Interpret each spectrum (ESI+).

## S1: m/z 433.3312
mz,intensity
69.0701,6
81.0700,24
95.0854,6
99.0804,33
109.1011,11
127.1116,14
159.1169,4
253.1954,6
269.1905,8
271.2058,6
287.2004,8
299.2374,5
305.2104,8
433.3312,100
Composition C27H45O4+; not identified further. Class: Steroids and steroid derivatives. Confidence 1.00. It comes off at 3.0 min.
Peak formulas, by exact mass: 433.3312 C27H45O4+ precursor; 305.2104 C19H29O3+; 299.2374 C21H31O+; 287.2004 C19H27O2+; 271.2058 C19H27O+; 159.1169 C12H15+; 127.1116 C8H15O+; 109.1011 C8H13+; 99.0804 C6H11O+; 95.0854 C7H11+; 81.0700 C6H9+; 69.0701 C5H9+

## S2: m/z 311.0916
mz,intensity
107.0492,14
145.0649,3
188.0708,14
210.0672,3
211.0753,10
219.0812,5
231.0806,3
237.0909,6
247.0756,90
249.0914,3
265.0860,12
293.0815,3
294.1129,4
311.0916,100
Ion C18H15O5+, likely [M+H]+ of C18H14O5; structure open. Confidence 0.95. It comes off at 2.9 min.
Peak formulas, by exact mass: 311.0916 C18H15O5+ precursor; 265.0860 C17H13O3+ (loss of CH2O2); 247.0756 C17H11O2+ (loss of CH2O2 + H2O); 237.0909 C16H13O2+ (loss of C2H2O3); 219.0812 C16H11O+ (loss of C2H4O4); 211.0753 C14H11O2+; 107.0492 C7H7O+

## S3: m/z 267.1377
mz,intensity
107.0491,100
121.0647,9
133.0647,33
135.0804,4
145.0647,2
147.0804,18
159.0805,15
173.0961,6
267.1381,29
Composition C18H19O2+; not identified further. Confidence 1.00. It comes off at 3.3 min.
Peak formulas, by exact mass: 267.1381 C18H19O2+ precursor; 173.0961 C12H13O+ (loss of C6H6O); 159.0805 C11H11O+; 147.0804 C10H11O+; 133.0647 C9H9O+; 121.0647 C8H9O+; 107.0491 C7H7O+

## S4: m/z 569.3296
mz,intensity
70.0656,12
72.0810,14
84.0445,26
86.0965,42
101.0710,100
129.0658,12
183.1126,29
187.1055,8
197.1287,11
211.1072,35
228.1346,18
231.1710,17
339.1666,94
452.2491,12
Ion C26H45N6O8+, likely [M+H]+ of C26H44N6O8; structure open. Confidence 0.93. It comes off at 3.0 min.
Structure candidates for C26H44N6O8 [M+H]+, most likely first: CCC(C)C(NC(=O)C(CCC(N)=O)NC(=O)C(NC(=O)C1CCC(=O)N1)C(C)C)C(=O)NC(C(=O)O)C(C)C (in silico): 6%; CC(C)CC(NC(=O)C(CCC(N)=O)NC(=O)C(NC(=O)C1CCC(=O)N1)C(C)C)C(=O)NC(C(=O)O)C(C)C (in silico): 5%; other: 89%
Peak formulas, by exact mass: 452.2491 C21H34N5O6+; 339.1666 C15H23N4O5+; 231.1710 C11H23N2O3+; 228.1346 C10H18N3O3+; 211.1072 C10H15N2O3+; 197.1287 C10H17N2O2+; 183.1126 C9H15N2O2+; 129.0658 C5H9N2O2+; 101.0710 C4H9N2O+; 86.0965 C5H12N+; 84.0445 C4H6NO+; 72.0810 C4H10N+; 70.0656 C4H8N+

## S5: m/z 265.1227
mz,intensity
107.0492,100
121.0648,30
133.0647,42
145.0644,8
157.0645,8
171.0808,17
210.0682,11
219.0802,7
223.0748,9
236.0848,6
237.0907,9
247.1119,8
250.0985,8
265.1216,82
Composition C18H17O2+; not identified further. Confidence 1.00. It comes off at 2.9 min.
Structure candidates, most likely first: 5,6,11,12-tetrahydrochrysene-2,8-diol, Oc1ccc2c(c1)CCC1=C2CCc2cc(O)ccc21 as [M+H]+: 6%; 3'-methyl-2,2'-spirobi[1,3-dihydroindene]-1',5,5'-triol, CC1c2cc(O)ccc2C(O)C12Cc1ccc(O)cc1C2 as [M+H-H2O]+: 4%; other: 90%
Peak formulas, by exact mass: 265.1216 C18H17O2+ precursor; 247.1119 C18H15O+ (loss of H2O); 237.0907 C16H13O2+ (loss of C2H4); 223.0748 C15H11O2+ (loss of C3H6); 219.0802 C16H11O+ (loss of C2H6O); 210.0682 C14H10O2+•; 171.0808 C12H11O+ (loss of C6H6O); 157.0645 C11H9O+; 145.0644 C10H9O+; 133.0647 C9H9O+; 121.0648 C8H9O+; 107.0492 C7H7O+

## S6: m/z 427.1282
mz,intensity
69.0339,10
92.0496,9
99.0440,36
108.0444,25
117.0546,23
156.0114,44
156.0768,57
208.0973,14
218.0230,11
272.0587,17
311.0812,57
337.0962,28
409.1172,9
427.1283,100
Ion C17H23N4O7S+, likely [M+H]+ of C17H22N4O7S; structure open. Class: Benzene and substituted derivatives. Confidence 0.92. It comes off at 3.0 min.
Structure candidates for C17H22N4O7S [M+H]+, most likely first: COc1cc(NS(=O)(=O)c2ccc(NC3CC(O)C(CO)O3)cc2)nc(OC)n1 (in silico): 12%; other: 88%
Peak formulas, by exact mass: 427.1283 C17H23N4O7S+ precursor; 409.1172 C17H21N4O6S+ (loss of H2O); 337.0962 C14H17N4O4S+ (loss of C3H6O3); 311.0812 C12H15N4O4S+; 272.0587 C11H14NO5S+; 208.0973 C11H14NO3+; 156.0768 C6H10N3O2+; 156.0114 C6H6NO2S+; 117.0546 C5H9O3+; 108.0444 C6H6NO+; 99.0440 C5H7O2+; 92.0496 C6H6N+; 69.0339 C4H5O+

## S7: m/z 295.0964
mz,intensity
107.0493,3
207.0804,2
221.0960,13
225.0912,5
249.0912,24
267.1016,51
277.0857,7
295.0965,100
Composition C18H15O4+; not identified further. Confidence 1.00. It comes off at 3.1 min.
Peak formulas, by exact mass: 295.0965 C18H15O4+ precursor; 277.0857 C18H13O3+ (loss of H2O); 267.1016 C17H15O3+ (loss of CO); 249.0912 C17H13O2+ (loss of CH2O2); 225.0912 C15H13O2+ (loss of C3H2O2); 221.0960 C16H13O+ (loss of C2H2O3); 207.0804 C15H11O+ (loss of C3H4O3); 107.0493 C7H7O+

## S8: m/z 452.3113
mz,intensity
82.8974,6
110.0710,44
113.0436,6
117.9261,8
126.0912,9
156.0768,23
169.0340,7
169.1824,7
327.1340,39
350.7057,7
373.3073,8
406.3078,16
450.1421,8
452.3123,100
Composition C24H42N3O5+; not identified further. Confidence 0.93. It comes off at 3.5 min.
Structure candidates for C24H41N3O5 [M+H]+, most likely first: O=C(O)CCCCCCCCCCCCCCCCC(=O)NC(Cc1cnc[nH]1)C(=O)O (in silico): 11%; other: 89%
Peak formulas, by exact mass: 452.3123 C24H42N3O5+ precursor; 406.3078 C23H40N3O3+ (loss of CH2O2); 156.0768 C6H10N3O2+; 126.0912 C7H12NO+; 110.0710 C5H8N3+

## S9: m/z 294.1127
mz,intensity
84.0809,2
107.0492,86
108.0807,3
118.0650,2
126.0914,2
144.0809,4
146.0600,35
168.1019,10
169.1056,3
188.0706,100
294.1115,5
Best ion formula, uncertain: C18H16NO3+. Confidence 0.57. It comes off at 2.9 min.
Peak formulas, by exact mass: 294.1115 C18H16NO3+ precursor; 188.0706 C11H10NO2+; 146.0600 C9H8NO+; 107.0492 C7H7O+

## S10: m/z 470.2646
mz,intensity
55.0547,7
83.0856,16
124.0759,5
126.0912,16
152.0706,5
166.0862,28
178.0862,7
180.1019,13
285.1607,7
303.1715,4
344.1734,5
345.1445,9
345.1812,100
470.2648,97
Composition C26H36N3O5+; not identified further. May be an in-source fragment. Confidence 0.92. It comes off at 3.2 min.
Peak formulas, by exact mass: 470.2648 C26H36N3O5+ precursor; 345.1812 C19H25N2O4+; 345.1445 C18H21N2O5+; 303.1715 C17H23N2O3+; 285.1607 C17H21N2O2+; 180.1019 C10H14NO2+; 178.0862 C10H12NO2+; 166.0862 C9H12NO2+; 152.0706 C8H10NO2+; 126.0912 C7H12NO+; 124.0759 C7H10NO+; 83.0856 C6H11+; 55.0547 C4H7+

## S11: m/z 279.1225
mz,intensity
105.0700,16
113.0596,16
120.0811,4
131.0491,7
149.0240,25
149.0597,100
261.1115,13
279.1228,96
Ion C15H19O5+, likely [M+H]+ of C15H18O5; structure open. Confidence 0.91. It comes off at 3.4 min.
Structure candidates for C15H18O5 [M+H]+, most likely first: CC(CC(=O)CC(C)c1ccc(C(=O)O)cc1)C(=O)O (in silico): 15%; other: 85%
Peak formulas, by exact mass: 279.1228 C15H19O5+ precursor; 261.1115 C15H17O4+ (loss of H2O); 149.0597 C9H9O2+; 149.0240 C8H5O3+; 131.0491 C9H7O+; 113.0596 C6H9O2+; 105.0700 C8H9+

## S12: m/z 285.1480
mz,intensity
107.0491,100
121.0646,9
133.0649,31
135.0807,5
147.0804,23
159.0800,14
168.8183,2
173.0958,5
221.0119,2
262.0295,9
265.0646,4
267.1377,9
[M+H-H2O]+ of Enterodiol (C18H22O4); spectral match. OCC(Cc1cccc(O)c1)C(CO)Cc1cccc(O)c1 Regioisomers cannot be ruled out by MS2. Class: Dibenzylbutane lignans. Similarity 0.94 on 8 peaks. It comes off at 3.3 min.
Peak formulas, by exact mass: 267.1377 C18H19O2+ (loss of H2O); 173.0958 C12H13O+; 159.0800 C11H11O+; 147.0804 C10H11O+; 135.0807 C9H11O+; 133.0649 C9H9O+; 121.0646 C8H9O+; 107.0491 C7H7O+

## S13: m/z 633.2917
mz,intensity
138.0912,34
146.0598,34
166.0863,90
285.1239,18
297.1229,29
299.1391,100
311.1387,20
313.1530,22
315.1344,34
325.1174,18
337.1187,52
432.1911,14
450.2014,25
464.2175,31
Composition C34H41N4O8+; not identified further. Class: Tetrapyrroles and derivatives. Confidence 0.98. It comes off at 3.5 min.
Peak formulas, by exact mass: 464.2175 C26H30N3O5+; 450.2014 C25H28N3O5+; 432.1911 C25H26N3O4+; 337.1187 C19H17N2O4+; 325.1174 C18H17N2O4+; 315.1344 C17H19N2O4+; 313.1530 C18H21N2O3+; 311.1387 C18H19N2O3+; 299.1391 C17H19N2O3+; 297.1229 C17H17N2O3+; 285.1239 C16H17N2O3+; 166.0863 C9H12NO2+; 146.0598 C9H8NO+; 138.0912 C8H12NO+

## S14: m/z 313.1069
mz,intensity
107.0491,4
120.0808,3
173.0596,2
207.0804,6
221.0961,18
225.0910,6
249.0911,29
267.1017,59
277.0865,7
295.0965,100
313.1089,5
Ion C18H17O5+, likely [M+H]+ of C18H16O5; structure open. Confidence 0.89. It comes off at 3.1 min.
Peak formulas, by exact mass: 313.1089 C18H17O5+ precursor; 295.0965 C18H15O4+ (loss of H2O); 277.0865 C18H13O3+ (loss of 2 H2O); 267.1017 C17H15O3+ (loss of CH2O2); 249.0911 C17H13O2+ (loss of CH2O2 + H2O); 225.0910 C15H13O2+ (loss of C3H4O3); 221.0961 C16H13O+ (loss of C2H4O4); 207.0804 C15H11O+

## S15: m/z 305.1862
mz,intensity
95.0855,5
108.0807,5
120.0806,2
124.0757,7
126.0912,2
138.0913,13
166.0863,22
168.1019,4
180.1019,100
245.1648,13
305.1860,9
Composition C17H25N2O3+; not identified further. Confidence 0.98. It comes off at 3.0 min.
Peak formulas, by exact mass: 305.1860 C17H25N2O3+ precursor; 245.1648 C15H21N2O+ (loss of C2H4O2); 180.1019 C10H14NO2+; 168.1019 C9H14NO2+; 166.0863 C9H12NO2+; 138.0913 C8H12NO+; 124.0757 C7H10NO+; 108.0807 C7H10N+; 95.0855 C7H11+

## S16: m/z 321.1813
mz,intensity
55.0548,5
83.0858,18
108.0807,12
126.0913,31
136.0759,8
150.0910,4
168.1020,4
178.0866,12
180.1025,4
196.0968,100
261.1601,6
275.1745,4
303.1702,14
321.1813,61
Best ion formula, uncertain: C17H25N2O4+. Confidence 0.81. It comes off at 2.9 min.
Peak formulas, by exact mass: 321.1813 C17H25N2O4+ precursor; 303.1702 C17H23N2O3+ (loss of H2O); 261.1601 C15H21N2O2+ (loss of C2H4O2); 196.0968 C10H14NO3+; 180.1025 C10H14NO2+; 178.0866 C10H12NO2+; 168.1020 C9H14NO2+; 136.0759 C8H10NO+; 126.0913 C7H12NO+; 108.0807 C7H10N+; 83.0858 C6H11+; 55.0548 C4H7+

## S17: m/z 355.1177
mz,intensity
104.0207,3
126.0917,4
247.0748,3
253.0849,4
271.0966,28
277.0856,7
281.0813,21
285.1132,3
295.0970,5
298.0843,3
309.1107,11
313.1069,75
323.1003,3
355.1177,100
Composition C20H19O6+; not identified further. Confidence 1.00. It comes off at 3.2 min.
Peak formulas, by exact mass: 355.1177 C20H19O6+ precursor; 313.1069 C18H17O5+ (loss of C2H2O); 309.1107 C19H17O4+ (loss of CH2O2); 295.0970 C18H15O4+ (loss of C2H4O2); 281.0813 C17H13O4+ (loss of C3H6O2); 277.0856 C18H13O3+ (loss of C2H6O3); 271.0966 C16H15O4+ (loss of C4H4O2); 253.0849 C16H13O3+

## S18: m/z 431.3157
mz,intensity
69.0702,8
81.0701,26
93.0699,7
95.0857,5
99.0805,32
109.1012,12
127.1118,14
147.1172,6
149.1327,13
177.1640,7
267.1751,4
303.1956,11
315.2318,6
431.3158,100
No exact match. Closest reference: Ecdysone, CC(C(O)CCC(C)(C)O)C1CCC2(O)C3=CC(=O)C4CC(O)C(O)CC4(C)C3CCC12C ([M+H-2H2O]+ 429.2999), shifted by +2.0157 (+H2). That gives C27H43O4+. The formula is firmer than the structure. It comes off at 3.2 min.
Peak formulas, by exact mass: 431.3158 C27H43O4+ precursor; 315.2318 C21H31O2+; 303.1956 C19H27O3+; 177.1640 C13H21+; 149.1327 C11H17+; 147.1172 C11H15+; 109.1012 C8H13+; 99.0805 C6H11O+; 95.0857 C7H11+; 93.0699 C7H9+; 81.0701 C6H9+; 69.0702 C5H9+

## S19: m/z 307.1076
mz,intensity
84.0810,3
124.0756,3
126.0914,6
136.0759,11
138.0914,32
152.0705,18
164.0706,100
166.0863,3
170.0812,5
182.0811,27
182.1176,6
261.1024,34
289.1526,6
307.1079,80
Composition C18H15N2O3+; not identified further. Confidence 0.99. It comes off at 2.8 min.
Peak formulas, by exact mass: 307.1079 C18H15N2O3+ precursor; 261.1024 C17H13N2O+ (loss of CH2O2); 164.0706 C9H10NO2+; 152.0705 C8H10NO2+; 136.0759 C8H10NO+

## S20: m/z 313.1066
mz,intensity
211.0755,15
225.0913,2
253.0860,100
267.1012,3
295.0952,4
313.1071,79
Best ion formula, uncertain: C18H17O5+. Confidence 0.63. It comes off at 3.5 min.
Peak formulas, by exact mass: 313.1071 C18H17O5+ precursor; 253.0860 C16H13O3+ (loss of C2H4O2); 211.0755 C14H11O2+

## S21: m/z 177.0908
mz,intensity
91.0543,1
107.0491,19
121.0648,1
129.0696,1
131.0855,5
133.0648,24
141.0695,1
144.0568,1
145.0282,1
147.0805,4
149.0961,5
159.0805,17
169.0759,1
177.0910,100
Composition C11H13O2+; not identified further. Confidence 1.00. It comes off at 3.3 min.
Structure candidates for C11H14O3 [M+H-H2O]+, most likely first: 5-(4-hydroxyphenyl) valeric acid, O=C(O)CCCCc1ccc(O)cc1: 13%; 5-(3-hydroxyphenyl)pentanoic Acid, O=C(O)CCCCc1cccc(O)c1: 12%; other: 75%
Peak formulas, by exact mass: 177.0910 C11H13O2+ precursor; 159.0805 C11H11O+ (loss of H2O); 149.0961 C10H13O+ (loss of CO); 147.0805 C10H11O+ (loss of CH2O); 141.0695 C11H9+ (loss of 2 H2O); 133.0648 C9H9O+ (loss of C2H4O); 131.0855 C10H11+ (loss of CH2O2); 107.0491 C7H7O+ (loss of C4H6O)

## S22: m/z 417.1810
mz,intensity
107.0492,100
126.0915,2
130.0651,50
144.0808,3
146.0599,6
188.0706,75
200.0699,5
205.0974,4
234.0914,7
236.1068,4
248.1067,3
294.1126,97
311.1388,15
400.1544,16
Ion C25H25N2O4+, likely [M+H]+ of C25H24N2O4; structure open. Confidence 0.98. It comes off at 3.2 min.
Peak formulas, by exact mass: 400.1544 C25H22NO4+ (loss of NH3); 311.1388 C18H19N2O3+; 294.1126 C18H16NO3+; 234.0914 C16H12NO+; 205.0974 C11H13N2O2+; 200.0699 C12H10NO2+; 188.0706 C11H10NO2+; 146.0599 C9H8NO+; 130.0651 C9H8N+; 107.0492 C7H7O+

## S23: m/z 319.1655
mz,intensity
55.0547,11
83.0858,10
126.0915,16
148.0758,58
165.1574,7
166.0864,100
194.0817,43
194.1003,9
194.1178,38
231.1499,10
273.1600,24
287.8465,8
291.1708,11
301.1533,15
Ion C17H23N2O4+, likely [M+H]+ of C17H22N2O4; structure open. Confidence 0.89. It comes off at 3.2 min.
Peak formulas, by exact mass: 301.1533 C17H21N2O3+ (loss of H2O); 291.1708 C16H23N2O3+ (loss of CO); 273.1600 C16H21N2O2+ (loss of CH2O2); 231.1499 C14H19N2O+ (loss of C3H4O3); 194.1178 C11H16NO2+; 194.0817 C10H12NO3+; 166.0864 C9H12NO2+; 148.0758 C9H10NO+; 126.0915 C7H12NO+; 83.0858 C6H11+; 55.0547 C4H7+

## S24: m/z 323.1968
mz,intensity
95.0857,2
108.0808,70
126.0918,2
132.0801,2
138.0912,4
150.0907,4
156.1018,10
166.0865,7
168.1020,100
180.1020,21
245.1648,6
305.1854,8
Best ion formula, uncertain: C17H27N2O4+. Confidence 0.64. It comes off at 3.1 min.
Peak formulas, by exact mass: 305.1854 C17H25N2O3+ (loss of H2O); 245.1648 C15H21N2O+ (loss of C2H6O3); 180.1020 C10H14NO2+; 168.1020 C9H14NO2+; 166.0865 C9H12NO2+; 156.1018 C8H14NO2+; 150.0907 C9H12NO+; 138.0912 C8H12NO+; 108.0808 C7H10N+

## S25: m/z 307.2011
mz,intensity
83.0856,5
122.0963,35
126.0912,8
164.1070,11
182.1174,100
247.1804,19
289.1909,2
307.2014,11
Best ion formula, uncertain: C17H27N2O3+. Confidence 0.51. It comes off at 3.6 min.
Peak formulas, by exact mass: 307.2014 C17H27N2O3+ precursor; 247.1804 C15H23N2O+ (loss of C2H4O2); 182.1174 C10H16NO2+; 164.1070 C10H14NO+; 126.0912 C7H12NO+; 122.0963 C8H12N+; 83.0856 C6H11+

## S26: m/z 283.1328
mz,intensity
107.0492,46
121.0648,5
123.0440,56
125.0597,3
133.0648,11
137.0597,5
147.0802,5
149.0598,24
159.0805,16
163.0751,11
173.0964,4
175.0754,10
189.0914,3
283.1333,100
Composition C18H19O3+; not identified further. Confidence 0.99. It comes off at 2.8 min.
Peak formulas, by exact mass: 283.1333 C18H19O3+ precursor; 189.0914 C12H13O2+ (loss of C6H6O); 175.0754 C11H11O2+; 173.0964 C12H13O+; 163.0751 C10H11O2+; 159.0805 C11H11O+; 149.0598 C9H9O2+; 147.0802 C10H11O+; 137.0597 C8H9O2+; 133.0648 C9H9O+; 125.0597 C7H9O2+; 123.0440 C7H7O2+; 121.0648 C8H9O+; 107.0492 C7H7O+

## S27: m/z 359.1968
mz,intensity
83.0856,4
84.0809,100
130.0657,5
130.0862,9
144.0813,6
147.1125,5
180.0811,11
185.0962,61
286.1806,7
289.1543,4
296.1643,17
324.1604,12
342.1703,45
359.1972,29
Ion C20H27N2O4+, likely [M+H]+ of C20H26N2O4; structure open. Confidence 0.94. It comes off at 3.2 min.
Structure candidates for C20H26N2O4 [M+H]+, most likely first: COc1ccc2cc(C(C)C(=O)NC(CCCCN)C(=O)O)ccc2c1: 21%; COc1ccc2cc(C(C)C(=O)NCCCCC(N)C(=O)O)ccc2c1: 14%; other: 65%
Peak formulas, by exact mass: 359.1972 C20H27N2O4+ precursor; 342.1703 C20H24NO4+ (loss of NH3); 324.1604 C20H22NO3+ (loss of H2O + NH3); 296.1643 C19H22NO2+ (loss of CH5NO2); 286.1806 C18H24NO2+ (loss of C2H3NO2); 185.0962 C13H13O+; 180.0811 C13H10N+; 147.1125 C6H15N2O2+; 144.0813 C10H10N+; 130.0862 C6H12NO2+; 130.0657 C9H8N+; 84.0809 C5H10N+; 83.0856 C6H11+

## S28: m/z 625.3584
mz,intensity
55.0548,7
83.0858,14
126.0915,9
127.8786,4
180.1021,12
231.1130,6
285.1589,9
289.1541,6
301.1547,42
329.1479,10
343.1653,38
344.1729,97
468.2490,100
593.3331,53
Ion C34H49N4O7+, likely [M+H]+ of C34H48N4O7; structure open. Class: Tetrapyrroles and derivatives. Confidence 0.98. It comes off at 3.4 min.
Peak formulas, by exact mass: 593.3331 C33H45N4O6+ (loss of CH4O); 468.2490 C26H34N3O5+; 344.1729 C19H24N2O4+•; 343.1653 C19H23N2O4+; 301.1547 C17H21N2O3+; 289.1541 C16H21N2O3+; 285.1589 C17H21N2O2+; 231.1130 C13H15N2O2+; 180.1021 C10H14NO2+; 126.0915 C7H12NO+; 83.0858 C6H11+; 55.0548 C4H7+

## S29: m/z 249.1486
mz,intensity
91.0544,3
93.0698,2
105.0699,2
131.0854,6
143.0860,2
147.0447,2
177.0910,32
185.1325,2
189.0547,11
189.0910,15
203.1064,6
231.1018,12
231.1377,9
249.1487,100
Composition C15H21O3+; not identified further. Confidence 1.00. It comes off at 2.9 min.
Peak formulas, by exact mass: 249.1487 C15H21O3+ precursor; 231.1377 C15H19O2+ (loss of H2O); 203.1064 C13H15O2+ (loss of C2H6O); 189.0910 C12H13O2+ (loss of C3H8O); 185.1325 C14H17+ (loss of CH2O2 + H2O); 177.0910 C11H13O2+ (loss of C4H8O); 147.0447 C9H7O2+; 143.0860 C11H11+; 131.0854 C10H11+; 105.0699 C8H9+; 93.0698 C7H9+; 91.0544 C7H7+

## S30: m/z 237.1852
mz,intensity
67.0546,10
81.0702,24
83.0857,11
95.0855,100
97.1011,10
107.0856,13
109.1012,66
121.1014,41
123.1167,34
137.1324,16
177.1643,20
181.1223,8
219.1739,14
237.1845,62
Ion C15H25O2+, likely [M+H]+ of C15H24O2; structure open. Confidence 0.86. It comes off at 2.9 min.
Peak formulas, by exact mass: 237.1845 C15H25O2+ precursor; 219.1739 C15H23O+ (loss of H2O); 181.1223 C11H17O2+ (loss of C4H8); 177.1643 C13H21+ (loss of C2H4O2); 137.1324 C10H17+; 123.1167 C9H15+; 121.1014 C9H13+; 109.1012 C8H13+; 107.0856 C8H11+; 97.1011 C7H13+; 95.0855 C7H11+; 83.0857 C6H11+; 81.0702 C6H9+; 67.0546 C5H7+

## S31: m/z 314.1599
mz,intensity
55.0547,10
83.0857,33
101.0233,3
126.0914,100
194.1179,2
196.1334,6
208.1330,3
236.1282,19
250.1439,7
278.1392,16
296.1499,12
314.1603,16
Composition C15H24NO6+; not identified further. Class: Carboxylic acids and derivatives. Confidence 0.97. It comes off at 3.0 min.
Peak formulas, by exact mass: 314.1603 C15H24NO6+ precursor; 296.1499 C15H22NO5+ (loss of H2O); 278.1392 C15H20NO4+ (loss of 2 H2O); 250.1439 C14H20NO3+ (loss of CH2O2 + H2O); 236.1282 C13H18NO3+ (loss of C2H6O3); 196.1334 C11H18NO2+; 126.0914 C7H12NO+; 83.0857 C6H11+; 55.0547 C4H7+

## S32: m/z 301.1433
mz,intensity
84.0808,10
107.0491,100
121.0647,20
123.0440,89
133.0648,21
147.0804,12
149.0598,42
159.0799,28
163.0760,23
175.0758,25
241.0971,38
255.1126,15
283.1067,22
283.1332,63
Precursor ion composition C18H21O4+; no structure assigned. It comes off at 2.8 min.
Peak formulas, by exact mass: 283.1332 C18H19O3+ (loss of H2O); 175.0758 C11H11O2+; 163.0760 C10H11O2+; 159.0799 C11H11O+; 149.0598 C9H9O2+; 147.0804 C10H11O+; 133.0648 C9H9O+; 123.0440 C7H7O2+; 121.0647 C8H9O+; 107.0491 C7H7O+

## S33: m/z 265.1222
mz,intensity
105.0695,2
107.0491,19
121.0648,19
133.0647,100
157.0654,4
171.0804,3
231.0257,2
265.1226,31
Composition C18H17O2+; not identified further. Confidence 1.00. It comes off at 3.5 min.
Peak formulas, by exact mass: 265.1226 C18H17O2+ precursor; 133.0647 C9H9O+; 121.0648 C8H9O+; 107.0491 C7H7O+

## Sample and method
Source: Homo sapiens
Mass spectrometer: Q Exactive
Treatment: Rox diet
Time: 14 days after diet start
Clinical group: rheumatoid arthritis
Material: feces
Title: Pilot Data - Human Rheumatoid arthritis
Tags: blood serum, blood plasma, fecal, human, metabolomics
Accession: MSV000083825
